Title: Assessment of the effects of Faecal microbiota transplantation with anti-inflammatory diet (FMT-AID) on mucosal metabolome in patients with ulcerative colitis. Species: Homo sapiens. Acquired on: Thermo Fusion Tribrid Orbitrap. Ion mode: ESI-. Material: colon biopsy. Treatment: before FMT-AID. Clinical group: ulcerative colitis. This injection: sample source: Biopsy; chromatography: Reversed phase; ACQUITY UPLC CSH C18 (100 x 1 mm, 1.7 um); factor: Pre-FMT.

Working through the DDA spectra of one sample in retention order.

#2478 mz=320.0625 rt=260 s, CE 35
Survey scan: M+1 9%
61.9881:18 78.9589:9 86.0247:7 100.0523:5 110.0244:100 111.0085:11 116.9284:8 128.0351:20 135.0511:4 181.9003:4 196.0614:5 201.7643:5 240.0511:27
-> Composition C11H14NO10-; not identified further. Class: Carboxylic acids and derivatives.
Peak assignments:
  86.0247 = C3H4NO2-
  110.0244 = C5H4NO2-
  111.0085 = C5H3O3-
  128.0351 = C5H6NO3-
  196.0614 = C9H10NO4-
  240.0511 = C10H10NO6- loss of CH4O4

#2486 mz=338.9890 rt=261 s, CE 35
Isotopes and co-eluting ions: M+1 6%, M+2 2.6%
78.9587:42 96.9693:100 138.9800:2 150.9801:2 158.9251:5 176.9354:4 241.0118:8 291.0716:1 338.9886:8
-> C6H13O12P2-; most likely C6H14O12P2 as [M-H]-. No structure assigned. Class: Organooxygen compounds.
Peak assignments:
  78.9587 = O3P-
  96.9693 = H2O4P-
  241.0118 = C6H10O8P- loss of H3PO4
  338.9886 = C6H13O12P2- (precursor)
Ranked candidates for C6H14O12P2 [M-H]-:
  Fosfructose, O=P(O)(O)OCC1OC(O)(COP(=O)(O)O)C(O)C1O: 30%
  1,6-di-O-phosphono-fructose, O=C(COP(=O)(O)O)C(O)C(O)C(O)COP(=O)(O)O: 14%
  Fructose 2,6-bisphosphate, O=P(O)(O)OCC1OC(CO)(OP(=O)(O)O)C(O)C1O: 13%
  something else: 43%

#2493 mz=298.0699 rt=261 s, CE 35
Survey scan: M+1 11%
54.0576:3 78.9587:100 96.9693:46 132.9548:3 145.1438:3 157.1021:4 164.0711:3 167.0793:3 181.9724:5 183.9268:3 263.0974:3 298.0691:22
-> C9H17NO8P-; most likely C9H18NO8P as [M-H]-. No structure assigned.
Peak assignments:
  78.9587 = O3P-
  96.9693 = H2O4P-
  298.0691 = C9H17NO8P- (precursor)
Ranked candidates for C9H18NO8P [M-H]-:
  Phosphopantothenic acid, CC(C)(COP(=O)(O)O)C(O)C(=O)NCCC(=O)O: 46%
  something else: 54%

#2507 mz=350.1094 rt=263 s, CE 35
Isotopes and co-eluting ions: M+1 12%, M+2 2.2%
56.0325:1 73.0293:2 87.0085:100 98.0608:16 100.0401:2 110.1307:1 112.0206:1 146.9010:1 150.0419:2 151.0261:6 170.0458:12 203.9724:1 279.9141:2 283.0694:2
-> C13H20NO10-; most likely C13H21NO10 as [M-H]-. No structure assigned. Class: Organooxygen compounds.
Peak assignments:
  87.0085 = C3H3O3-
  98.0608 = C5H8NO-
  170.0458 = C7H8NO4-
Ranked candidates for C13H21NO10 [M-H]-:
  N-Acetyl-9-O-acetylneuraminic acid, CC(=O)NC1C(O)CC(O)(C(=O)O)OC1C(O)C(O)COC(C)=O: 47%
  7-O-Acetyl-N-acetylneuraminic acid, CC(=O)NC1C(O)CC(O)(C(=O)O)OC1C(OC(C)=O)C(O)CO: 10%
  CC(=O)NC(C(O)CC(=O)C(=O)O)C(O)C(O)C(O)COC(C)=O: 5%
  CC(=O)NC1C(O)CC(O)(C(=O)O)OC1C(O)C(CO)OC(C)=O: 4%
  CC(=O)NC1C(OC(C)=O)CC(O)(C(=O)O)OC1C(O)C(O)CO: 3%
  something else: 31%

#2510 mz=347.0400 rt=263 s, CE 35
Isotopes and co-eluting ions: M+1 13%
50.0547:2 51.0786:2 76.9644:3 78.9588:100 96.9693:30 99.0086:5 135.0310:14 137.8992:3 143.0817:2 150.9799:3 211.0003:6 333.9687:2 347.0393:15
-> Level 2: Inosine-5'-monophosphate | C10H13N4O8P | [M-H]- | O=c1[nH]cnc2c1ncn2C1OC(COP(=O)(O)O)C(O)C1O. (Purine nucleotides).
Peak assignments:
  78.9588 = O3P- metaphosphate
  96.9693 = H2O4P- dihydrogen phosphate
  135.0310 = C5H3N4O- (piece *n1cnc2c(=O)[nH]cnc21)
  150.9799 = C3H4O5P-
  211.0003 = C5H8O7P- (piece *C1OC(COP(=O)(O)O)C(O)C1O)
  347.0393 = C10H12N4O8P- (precursor)

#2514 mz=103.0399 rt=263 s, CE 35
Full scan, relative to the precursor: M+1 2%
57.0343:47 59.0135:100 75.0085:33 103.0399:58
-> Composition C4H7O3-; not identified further.
Peak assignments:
  57.0343 = C3H5O- loss of CH2O2
  59.0135 = C2H3O2- loss of C2H4O
  75.0085 = C2H3O3- loss of C2H4
  103.0399 = C4H7O3- (precursor)

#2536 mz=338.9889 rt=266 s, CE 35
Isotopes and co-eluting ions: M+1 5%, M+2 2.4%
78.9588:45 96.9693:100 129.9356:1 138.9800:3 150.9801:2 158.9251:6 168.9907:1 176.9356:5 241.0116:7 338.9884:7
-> C6H13O12P2-; most likely C6H14O12P2 as [M-H]-. No structure assigned. Class: Organooxygen compounds.
Peak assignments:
  78.9588 = O3P-
  96.9693 = H2O4P-
  241.0116 = C6H10O8P- loss of H3PO4
  338.9884 = C6H13O12P2- (precursor)
Ranked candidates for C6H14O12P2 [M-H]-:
  Fosfructose, O=P(O)(O)OCC1OC(O)(COP(=O)(O)O)C(O)C1O: 30%
  1,6-di-O-phosphono-fructose, O=C(COP(=O)(O)O)C(O)C(O)C(O)COP(=O)(O)O: 14%
  Fructose 2,6-bisphosphate, O=P(O)(O)OCC1OC(CO)(OP(=O)(O)O)C(O)C1O: 13%
  something else: 43%

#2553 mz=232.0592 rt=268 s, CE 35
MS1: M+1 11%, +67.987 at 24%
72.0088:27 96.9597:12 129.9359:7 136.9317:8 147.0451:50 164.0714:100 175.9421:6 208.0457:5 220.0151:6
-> [M-H+HCOONa]- of C9H11NO2: Phenylalanine, NC(Cc1ccccc1)C(=O)O. Class: Carboxylic acids and derivatives. This ion alone may not settle the call.
Peak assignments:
  72.0088 = C2H2NO2-
  147.0451 = C9H7O2- (piece *C(Cc1ccccc1)C(=O)O)
  164.0714 = C9H10NO2- loss of CHNaO2

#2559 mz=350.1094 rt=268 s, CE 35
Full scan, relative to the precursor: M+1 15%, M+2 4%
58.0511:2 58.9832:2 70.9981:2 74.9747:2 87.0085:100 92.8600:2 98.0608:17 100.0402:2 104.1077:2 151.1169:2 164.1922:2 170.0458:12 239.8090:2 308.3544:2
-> C13H20NO10-; most likely C13H21NO10 as [M-H]-. No structure assigned. Class: Organooxygen compounds.
Peak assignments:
  87.0085 = C3H3O3-
  98.0608 = C5H8NO-
  170.0458 = C7H8NO4-
Ranked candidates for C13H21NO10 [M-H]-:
  N-Acetyl-9-O-acetylneuraminic acid, CC(=O)NC1C(O)CC(O)(C(=O)O)OC1C(O)C(O)COC(C)=O: 47%
  7-O-Acetyl-N-acetylneuraminic acid, CC(=O)NC1C(O)CC(O)(C(=O)O)OC1C(OC(C)=O)C(O)CO: 10%
  CC(=O)NC(C(O)CC(=O)C(=O)O)C(O)C(O)C(O)COC(C)=O: 5%
  CC(=O)NC1C(O)CC(O)(C(=O)O)OC1C(O)C(CO)OC(C)=O: 4%
  CC(=O)NC1C(OC(C)=O)CC(O)(C(=O)O)OC1C(O)C(O)CO: 3%
  something else: 31%

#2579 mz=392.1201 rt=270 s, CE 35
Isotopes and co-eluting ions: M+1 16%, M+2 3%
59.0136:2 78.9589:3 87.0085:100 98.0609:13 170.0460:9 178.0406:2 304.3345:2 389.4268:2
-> C15H22NO11-; most likely C15H23NO11 as [M-H]-. No structure assigned. Class: Organooxygen compounds.
Peak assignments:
  87.0085 = C3H3O3-
  98.0609 = C5H8NO-
  170.0460 = C7H8NO4-
Ranked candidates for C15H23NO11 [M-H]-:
  CC(=O)NC1C(O)CC(O)(C(=O)O)OC1C(O)C(COC(C)=O)OC(C)=O: 18%
  CC(=O)NC1C(O)CC(O)(C(=O)O)OC1C(OC(C)=O)C(O)COC(C)=O: 12%
  CC(=O)NC(C(O)CC(=O)C(=O)O)C(O)C(OC(C)=O)C(O)COC(C)=O: 3%
  something else: 67%

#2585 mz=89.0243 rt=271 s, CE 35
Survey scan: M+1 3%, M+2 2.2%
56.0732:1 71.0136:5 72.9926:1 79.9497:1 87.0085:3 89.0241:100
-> Composition C3H5O3-; not identified further.
Peak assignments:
  71.0136 = C3H3O2- loss of H2O
  72.9926 = C2HO3- loss of CH4
  89.0241 = C3H5O3- (precursor)

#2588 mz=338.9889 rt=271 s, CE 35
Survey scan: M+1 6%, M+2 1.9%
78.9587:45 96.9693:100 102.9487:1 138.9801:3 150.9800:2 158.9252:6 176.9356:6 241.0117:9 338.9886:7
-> C6H13O12P2-; most likely C6H14O12P2 as [M-H]-. No structure assigned. Class: Organooxygen compounds.
Peak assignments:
  78.9587 = O3P-
  96.9693 = H2O4P-
  241.0117 = C6H10O8P- loss of H3PO4
  338.9886 = C6H13O12P2- (precursor)
Ranked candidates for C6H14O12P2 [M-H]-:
  Fosfructose, O=P(O)(O)OCC1OC(O)(COP(=O)(O)O)C(O)C1O: 30%
  1,6-di-O-phosphono-fructose, O=C(COP(=O)(O)O)C(O)C(O)C(O)COP(=O)(O)O: 14%
  Fructose 2,6-bisphosphate, O=P(O)(O)OCC1OC(CO)(OP(=O)(O)O)C(O)C1O: 13%
  something else: 43%

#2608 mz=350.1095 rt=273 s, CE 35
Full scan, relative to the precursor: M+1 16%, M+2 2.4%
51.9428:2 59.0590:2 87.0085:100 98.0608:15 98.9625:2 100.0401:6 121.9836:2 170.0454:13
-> C13H20NO10-; most likely C13H21NO10 as [M-H]-. No structure assigned. Class: Organooxygen compounds.
Peak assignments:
  87.0085 = C3H3O3-
  98.0608 = C5H8NO-
  100.0401 = C4H6NO2-
  170.0454 = C7H8NO4-
Ranked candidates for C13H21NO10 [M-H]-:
  N-Acetyl-9-O-acetylneuraminic acid, CC(=O)NC1C(O)CC(O)(C(=O)O)OC1C(O)C(O)COC(C)=O: 47%
  7-O-Acetyl-N-acetylneuraminic acid, CC(=O)NC1C(O)CC(O)(C(=O)O)OC1C(OC(C)=O)C(O)CO: 10%
  CC(=O)NC(C(O)CC(=O)C(=O)O)C(O)C(O)C(O)COC(C)=O: 5%
  CC(=O)NC1C(O)CC(O)(C(=O)O)OC1C(O)C(CO)OC(C)=O: 4%
  CC(=O)NC1C(OC(C)=O)CC(O)(C(=O)O)OC1C(O)C(O)CO: 3%
  something else: 31%

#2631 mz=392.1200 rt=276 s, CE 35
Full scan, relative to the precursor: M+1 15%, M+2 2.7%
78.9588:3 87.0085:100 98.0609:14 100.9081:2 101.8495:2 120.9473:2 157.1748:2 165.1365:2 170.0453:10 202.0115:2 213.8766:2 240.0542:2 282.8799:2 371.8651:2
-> C15H22NO11-; most likely C15H23NO11 as [M-H]-. No structure assigned. Class: Organooxygen compounds.
Peak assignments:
  87.0085 = C3H3O3-
  98.0609 = C5H8NO-
  170.0453 = C7H8NO4-
Ranked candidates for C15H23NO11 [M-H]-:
  CC(=O)NC1C(O)CC(O)(C(=O)O)OC1C(O)C(COC(C)=O)OC(C)=O: 18%
  CC(=O)NC1C(O)CC(O)(C(=O)O)OC1C(OC(C)=O)C(O)COC(C)=O: 12%
  CC(=O)NC(C(O)CC(=O)C(=O)O)C(O)C(OC(C)=O)C(O)COC(C)=O: 3%
  something else: 67%

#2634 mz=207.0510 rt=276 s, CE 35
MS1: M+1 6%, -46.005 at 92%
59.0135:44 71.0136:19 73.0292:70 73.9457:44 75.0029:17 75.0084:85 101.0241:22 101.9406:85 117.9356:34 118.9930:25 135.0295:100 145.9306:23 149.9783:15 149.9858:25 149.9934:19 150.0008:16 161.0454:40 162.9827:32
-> Composition C7H11O7-; not identified further.
Peak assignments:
  59.0135 = C2H3O2-
  71.0136 = C3H3O2-
  73.0292 = C3H5O2-
  75.0084 = C2H3O3-
  101.0241 = C4H5O3-
  135.0295 = C4H7O5- loss of C3H4O2
  161.0454 = C6H9O5- loss of CH2O2

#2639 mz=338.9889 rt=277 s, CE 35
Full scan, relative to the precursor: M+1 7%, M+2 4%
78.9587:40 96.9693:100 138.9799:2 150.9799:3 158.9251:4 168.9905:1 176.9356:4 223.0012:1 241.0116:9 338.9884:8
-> C6H13O12P2-; most likely C6H14O12P2 as [M-H]-. No structure assigned. Class: Organooxygen compounds.
Peak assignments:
  78.9587 = O3P-
  96.9693 = H2O4P-
  241.0116 = C6H10O8P- loss of H3PO4
  338.9884 = C6H13O12P2- (precursor)
Ranked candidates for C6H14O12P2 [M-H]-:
  Fosfructose, O=P(O)(O)OCC1OC(O)(COP(=O)(O)O)C(O)C1O: 30%
  1,6-di-O-phosphono-fructose, O=C(COP(=O)(O)O)C(O)C(O)C(O)COP(=O)(O)O: 14%
  Fructose 2,6-bisphosphate, O=P(O)(O)OCC1OC(CO)(OP(=O)(O)O)C(O)C1O: 13%
  something else: 43%

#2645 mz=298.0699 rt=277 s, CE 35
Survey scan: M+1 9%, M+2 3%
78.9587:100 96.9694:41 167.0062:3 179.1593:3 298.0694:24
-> C9H17NO8P-; most likely C9H18NO8P as [M-H]-. No structure assigned.
Peak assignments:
  78.9587 = O3P-
  96.9694 = H2O4P-
  298.0694 = C9H17NO8P- (precursor)
Ranked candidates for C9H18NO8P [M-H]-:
  Phosphopantothenic acid, CC(C)(COP(=O)(O)O)C(O)C(=O)NCCC(=O)O: 37%
  CC(NC(=O)C(O)C(C)(C)COP(=O)(O)O)C(=O)O: 4%
  something else: 59%

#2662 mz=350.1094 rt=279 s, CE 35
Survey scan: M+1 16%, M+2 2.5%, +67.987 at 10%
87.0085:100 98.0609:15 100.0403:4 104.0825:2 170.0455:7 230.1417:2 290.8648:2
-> C13H20NO10-; most likely C13H21NO10 as [M-H]-. No structure assigned. Class: Organooxygen compounds.
Peak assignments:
  87.0085 = C3H3O3-
  98.0609 = C5H8NO-
  170.0455 = C7H8NO4-
Ranked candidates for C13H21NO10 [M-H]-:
  N-Acetyl-9-O-acetylneuraminic acid, CC(=O)NC1C(O)CC(O)(C(=O)O)OC1C(O)C(O)COC(C)=O: 47%
  7-O-Acetyl-N-acetylneuraminic acid, CC(=O)NC1C(O)CC(O)(C(=O)O)OC1C(OC(C)=O)C(O)CO: 10%
  CC(=O)NC(C(O)CC(=O)C(=O)O)C(O)C(O)C(O)COC(C)=O: 5%
  CC(=O)NC1C(O)CC(O)(C(=O)O)OC1C(O)C(CO)OC(C)=O: 4%
  CC(=O)NC1C(OC(C)=O)CC(O)(C(=O)O)OC1C(O)C(O)CO: 3%
  something else: 31%

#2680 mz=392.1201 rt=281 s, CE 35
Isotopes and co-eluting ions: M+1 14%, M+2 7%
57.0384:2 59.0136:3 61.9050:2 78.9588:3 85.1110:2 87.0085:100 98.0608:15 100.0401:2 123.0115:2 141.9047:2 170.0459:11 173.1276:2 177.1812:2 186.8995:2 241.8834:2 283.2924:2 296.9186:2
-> C15H22NO11-; most likely C15H23NO11 as [M-H]-. No structure assigned. Class: Organooxygen compounds.
Peak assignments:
  87.0085 = C3H3O3-
  98.0608 = C5H8NO-
  170.0459 = C7H8NO4-
Ranked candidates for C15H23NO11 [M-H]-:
  CC(=O)NC1C(O)CC(O)(C(=O)O)OC1C(O)C(COC(C)=O)OC(C)=O: 18%
  CC(=O)NC1C(O)CC(O)(C(=O)O)OC1C(OC(C)=O)C(O)COC(C)=O: 12%
  CC(=O)NC(C(O)CC(=O)C(=O)O)C(O)C(OC(C)=O)C(O)COC(C)=O: 3%
  something else: 67%

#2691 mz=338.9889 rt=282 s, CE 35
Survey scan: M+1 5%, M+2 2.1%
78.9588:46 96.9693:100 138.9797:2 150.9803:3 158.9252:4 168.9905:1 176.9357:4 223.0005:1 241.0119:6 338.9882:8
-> C6H13O12P2-; most likely C6H14O12P2 as [M-H]-. No structure assigned. Class: Organooxygen compounds.
Peak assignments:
  78.9588 = O3P-
  96.9693 = H2O4P-
  241.0119 = C6H10O8P- loss of H3PO4
  338.9882 = C6H13O12P2- (precursor)
Ranked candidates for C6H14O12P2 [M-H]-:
  Fosfructose, O=P(O)(O)OCC1OC(O)(COP(=O)(O)O)C(O)C1O: 30%
  1,6-di-O-phosphono-fructose, O=C(COP(=O)(O)O)C(O)C(O)C(O)COP(=O)(O)O: 14%
  Fructose 2,6-bisphosphate, O=P(O)(O)OCC1OC(CO)(OP(=O)(O)O)C(O)C1O: 13%
  something else: 43%

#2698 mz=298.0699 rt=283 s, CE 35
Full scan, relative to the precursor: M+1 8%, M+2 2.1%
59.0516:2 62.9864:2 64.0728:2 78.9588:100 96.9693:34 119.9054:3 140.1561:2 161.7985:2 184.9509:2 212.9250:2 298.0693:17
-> C9H17NO8P-; most likely C9H18NO8P as [M-H]-. No structure assigned.
Peak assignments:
  78.9588 = O3P-
  96.9693 = H2O4P-
  298.0693 = C9H17NO8P- (precursor)
Ranked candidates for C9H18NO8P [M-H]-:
  Phosphopantothenic acid, CC(C)(COP(=O)(O)O)C(O)C(=O)NCCC(=O)O: 11%
  something else: 89%

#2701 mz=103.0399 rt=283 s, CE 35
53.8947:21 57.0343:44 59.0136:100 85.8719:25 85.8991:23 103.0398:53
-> Composition C4H7O3-; not identified further.
Peak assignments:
  57.0343 = C3H5O- loss of CH2O2
  59.0136 = C2H3O2- loss of C2H4O
  103.0398 = C4H7O3- (precursor)

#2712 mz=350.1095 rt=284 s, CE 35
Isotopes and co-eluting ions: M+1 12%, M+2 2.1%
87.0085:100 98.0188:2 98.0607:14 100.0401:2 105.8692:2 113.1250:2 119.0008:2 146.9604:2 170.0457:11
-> C13H20NO10-; most likely C13H21NO10 as [M-H]-. No structure assigned. Class: Organooxygen compounds.
Peak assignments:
  87.0085 = C3H3O3-
  98.0607 = C5H8NO-
  170.0457 = C7H8NO4-
Ranked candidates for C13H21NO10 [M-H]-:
  N-Acetyl-9-O-acetylneuraminic acid, CC(=O)NC1C(O)CC(O)(C(=O)O)OC1C(O)C(O)COC(C)=O: 47%
  7-O-Acetyl-N-acetylneuraminic acid, CC(=O)NC1C(O)CC(O)(C(=O)O)OC1C(OC(C)=O)C(O)CO: 10%
  CC(=O)NC(C(O)CC(=O)C(=O)O)C(O)C(O)C(O)COC(C)=O: 5%
  CC(=O)NC1C(O)CC(O)(C(=O)O)OC1C(O)C(CO)OC(C)=O: 4%
  CC(=O)NC1C(OC(C)=O)CC(O)(C(=O)O)OC1C(O)C(O)CO: 3%
  something else: 31%

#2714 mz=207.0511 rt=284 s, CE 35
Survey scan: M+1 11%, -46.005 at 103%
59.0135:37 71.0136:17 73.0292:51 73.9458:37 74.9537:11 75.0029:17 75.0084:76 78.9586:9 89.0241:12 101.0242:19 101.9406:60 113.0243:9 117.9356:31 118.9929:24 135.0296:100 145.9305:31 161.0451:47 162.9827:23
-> Composition C7H11O7-; not identified further.
Peak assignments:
  59.0135 = C2H3O2-
  71.0136 = C3H3O2-
  73.0292 = C3H5O2-
  75.0084 = C2H3O3-
  89.0241 = C3H5O3-
  101.0242 = C4H5O3-
  113.0243 = C5H5O3- loss of C2H6O4
  135.0296 = C4H7O5- loss of C3H4O2
  161.0451 = C6H9O5- loss of CH2O2

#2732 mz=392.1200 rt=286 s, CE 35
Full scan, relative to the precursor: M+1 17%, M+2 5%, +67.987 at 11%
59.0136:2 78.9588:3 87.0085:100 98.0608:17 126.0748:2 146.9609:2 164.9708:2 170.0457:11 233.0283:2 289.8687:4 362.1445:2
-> C15H22NO11-; most likely C15H23NO11 as [M-H]-. No structure assigned. Class: Organooxygen compounds.
Peak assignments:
  87.0085 = C3H3O3-
  98.0608 = C5H8NO-
  170.0457 = C7H8NO4-
Ranked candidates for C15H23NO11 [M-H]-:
  CC(=O)NC1C(O)CC(O)(C(=O)O)OC1C(O)C(COC(C)=O)OC(C)=O: 18%
  CC(=O)NC1C(O)CC(O)(C(=O)O)OC1C(OC(C)=O)C(O)COC(C)=O: 12%
  CC(=O)NC(C(O)CC(=O)C(=O)O)C(O)C(OC(C)=O)C(O)COC(C)=O: 3%
  something else: 67%

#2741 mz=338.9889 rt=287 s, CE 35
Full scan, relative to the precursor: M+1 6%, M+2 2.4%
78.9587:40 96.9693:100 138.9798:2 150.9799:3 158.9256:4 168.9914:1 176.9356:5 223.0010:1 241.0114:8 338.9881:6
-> C6H13O12P2-; most likely C6H14O12P2 as [M-H]-. No structure assigned. Class: Organooxygen compounds.
Peak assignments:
  78.9587 = O3P-
  96.9693 = H2O4P-
  241.0114 = C6H10O8P- loss of H3PO4
  338.9881 = C6H13O12P2- (precursor)
Ranked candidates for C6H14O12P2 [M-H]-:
  Fosfructose, O=P(O)(O)OCC1OC(O)(COP(=O)(O)O)C(O)C1O: 30%
  1,6-di-O-phosphono-fructose, O=C(COP(=O)(O)O)C(O)C(O)C(O)COP(=O)(O)O: 14%
  Fructose 2,6-bisphosphate, O=P(O)(O)OCC1OC(CO)(OP(=O)(O)O)C(O)C1O: 13%
  something else: 43%

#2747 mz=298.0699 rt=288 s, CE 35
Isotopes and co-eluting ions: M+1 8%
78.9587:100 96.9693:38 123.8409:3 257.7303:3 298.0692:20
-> C9H17NO8P-; most likely C9H18NO8P as [M-H]-. No structure assigned.
Peak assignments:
  78.9587 = O3P-
  96.9693 = H2O4P-
  298.0692 = C9H17NO8P- (precursor)
Ranked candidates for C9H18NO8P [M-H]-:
  Phosphopantothenic acid, CC(C)(COP(=O)(O)O)C(O)C(=O)NCCC(=O)O: 37%
  CC(NC(=O)C(O)C(C)(C)COP(=O)(O)O)C(=O)O: 6%
  something else: 57%

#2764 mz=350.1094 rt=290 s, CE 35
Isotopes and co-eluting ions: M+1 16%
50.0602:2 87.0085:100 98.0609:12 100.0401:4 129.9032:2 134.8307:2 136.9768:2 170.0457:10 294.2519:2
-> C13H20NO10-; most likely C13H21NO10 as [M-H]-. No structure assigned. Class: Organooxygen compounds.
Peak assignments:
  87.0085 = C3H3O3-
  98.0609 = C5H8NO-
  170.0457 = C7H8NO4-
Ranked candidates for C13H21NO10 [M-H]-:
  N-Acetyl-9-O-acetylneuraminic acid, CC(=O)NC1C(O)CC(O)(C(=O)O)OC1C(O)C(O)COC(C)=O: 47%
  7-O-Acetyl-N-acetylneuraminic acid, CC(=O)NC1C(O)CC(O)(C(=O)O)OC1C(OC(C)=O)C(O)CO: 10%
  CC(=O)NC(C(O)CC(=O)C(=O)O)C(O)C(O)C(O)COC(C)=O: 5%
  CC(=O)NC1C(O)CC(O)(C(=O)O)OC1C(O)C(CO)OC(C)=O: 4%
  CC(=O)NC1C(OC(C)=O)CC(O)(C(=O)O)OC1C(O)C(O)CO: 3%
  something else: 31%

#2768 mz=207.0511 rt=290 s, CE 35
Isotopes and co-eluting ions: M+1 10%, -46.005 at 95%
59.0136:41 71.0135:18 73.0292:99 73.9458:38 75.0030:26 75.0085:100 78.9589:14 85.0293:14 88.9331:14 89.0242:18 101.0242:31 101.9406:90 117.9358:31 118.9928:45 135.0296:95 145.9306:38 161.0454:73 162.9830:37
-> Composition C7H11O7-; not identified further.
Peak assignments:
  59.0136 = C2H3O2-
  71.0135 = C3H3O2-
  73.0292 = C3H5O2-
  75.0085 = C2H3O3-
  85.0293 = C4H5O2-
  89.0242 = C3H5O3-
  101.0242 = C4H5O3-
  135.0296 = C4H7O5- loss of C3H4O2
  161.0454 = C6H9O5- loss of CH2O2
